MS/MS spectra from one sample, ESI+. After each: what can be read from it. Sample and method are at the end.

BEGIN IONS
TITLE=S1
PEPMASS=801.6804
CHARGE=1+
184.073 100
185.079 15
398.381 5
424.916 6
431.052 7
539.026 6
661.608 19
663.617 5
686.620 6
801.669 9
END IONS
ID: sphingomyelin; SM 41:1;O2; C46H93N2O6P; [M+H]+. Retention time: 8.5 min.
Peaks: 686.620 C41H85NO4P+

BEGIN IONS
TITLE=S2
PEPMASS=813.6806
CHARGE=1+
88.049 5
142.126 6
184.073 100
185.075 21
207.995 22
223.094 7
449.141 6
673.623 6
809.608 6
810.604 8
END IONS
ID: sphingomyelin; SM 42:2;O2; C47H93N2O6P; [M+H]+. Sum composition; the individual chains are not resolved. Retention time: 9.6 min.

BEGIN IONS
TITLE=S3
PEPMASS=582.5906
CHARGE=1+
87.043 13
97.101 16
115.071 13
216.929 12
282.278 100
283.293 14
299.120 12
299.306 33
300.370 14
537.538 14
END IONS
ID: Ion formula C36H76N3O2+; adduct and structure open. Another ion of the same compound would help confirm this. (p = 0.93). Retention time: 10.9 min.
Peaks: 87.043 C4H7O2+ | 97.101 C7H13+ | 282.278 C18H36NO+ | 299.306 C18H39N2O+ | 537.538 C34H69N2O2+

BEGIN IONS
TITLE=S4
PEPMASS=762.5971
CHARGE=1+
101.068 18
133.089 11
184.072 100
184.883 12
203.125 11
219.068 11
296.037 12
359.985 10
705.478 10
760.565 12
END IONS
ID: [M+H]+ of PC 34:0, C42H84NO8P (rule-based lipid annotation). Only the total of carbons and double bonds is known. Retention time: 10.1 min.

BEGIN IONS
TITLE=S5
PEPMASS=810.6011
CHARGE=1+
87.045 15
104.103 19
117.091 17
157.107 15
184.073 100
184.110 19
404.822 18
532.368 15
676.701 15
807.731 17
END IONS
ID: Fragments are those of a phosphatidylcholine. Mass fits PC 38:4, C46H84NO8P, as [M+H]+. Retention time: 10.1 min.
Peaks: 87.045 C4H7O2+ | 117.091 C6H13O2+

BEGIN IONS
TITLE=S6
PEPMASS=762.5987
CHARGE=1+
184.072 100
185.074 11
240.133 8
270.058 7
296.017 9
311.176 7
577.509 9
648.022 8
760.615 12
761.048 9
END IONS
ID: phosphatidylcholine; PC 34:0; C42H84NO8P; [M+H]+. Sum composition; the individual chains are not resolved. Retention time: 8.6 min.
Peaks: 240.133 C9H23NO4P+

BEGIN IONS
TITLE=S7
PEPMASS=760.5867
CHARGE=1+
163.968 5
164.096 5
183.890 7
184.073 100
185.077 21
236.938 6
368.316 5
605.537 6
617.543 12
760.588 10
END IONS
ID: Lipid: PC 34:1 (C42H82NO8P, [M+H]+). Only the total of carbons and double bonds is known. Retention time: 9.2 min.
Peaks: 368.316 C22H42NO3+ | 760.588 precursor

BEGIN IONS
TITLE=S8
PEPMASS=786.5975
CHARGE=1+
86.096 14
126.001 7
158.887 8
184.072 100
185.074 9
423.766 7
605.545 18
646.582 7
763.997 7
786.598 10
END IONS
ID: Ion formula C44H85NO8P+; adduct and structure open. Class: Glycerophospholipids. (p = 0.98). Retention time: 8.6 min.
Peaks: 86.096 C5H12N+ | 646.582 C38H81NO4P+ | 786.598 precursor

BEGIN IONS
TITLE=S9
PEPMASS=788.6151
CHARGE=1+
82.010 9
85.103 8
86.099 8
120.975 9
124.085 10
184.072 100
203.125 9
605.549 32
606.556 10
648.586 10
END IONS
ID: phosphatidylcholine; PC 36:1; C44H86NO8P; [M+H]+. Retention time: 10.1 min.
Peaks: 203.125 C10H19O4+ | 605.549 C39H73O4+

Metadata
Acquired on: maXis
Run type: blank
Project: 3D WinCF Tubes
